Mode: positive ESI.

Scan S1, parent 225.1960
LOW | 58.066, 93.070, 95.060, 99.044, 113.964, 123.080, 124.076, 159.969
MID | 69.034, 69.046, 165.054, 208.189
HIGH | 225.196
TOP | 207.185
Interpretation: Likely formula C13H24N2O ([M+H]+, ion C13H25N2O+). tR 3.9 min.
Peak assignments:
- 225.196 C13H25N2O+ (precursor)
- 207.185 C13H23N2+ loss of H2O
- 124.076 C7H10NO+
- 69.046 C3H5N2+
- 69.034 C4H5O+
Structure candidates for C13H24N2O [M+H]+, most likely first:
- 0.36 1-(1H-imidazol-2-yl)decan-1-ol, CCCCCCCCCC(O)c1ncc[nH]1
- 0.12 1-(1H-imidazol-2-yl)decan-2-ol, CCCCCCCCC(O)Cc1ncc[nH]1
- 0.04 CCCCCCCCCC(O)c1cnc[nH]1 (in silico)
- 0.48 not listed

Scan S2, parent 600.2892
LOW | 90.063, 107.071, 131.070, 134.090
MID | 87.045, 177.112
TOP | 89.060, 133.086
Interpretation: No confident match or formula. tR 3.9 min.

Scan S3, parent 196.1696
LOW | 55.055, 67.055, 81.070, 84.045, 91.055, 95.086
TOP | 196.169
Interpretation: Ion formula C12H22NO+; adduct and structure open. tR 3.9 min.
Peak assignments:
- 196.169 C12H22NO+ (precursor)
- 95.086 C7H11+
- 91.055 C7H7+
- 84.045 C4H6NO+
- 81.070 C6H9+
- 67.055 C5H7+
- 55.055 C4H7+

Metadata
Species named by the depositors: Water
Method: in-house method, reversed-phase LC-HRMS
Material: river water passive sampler extract
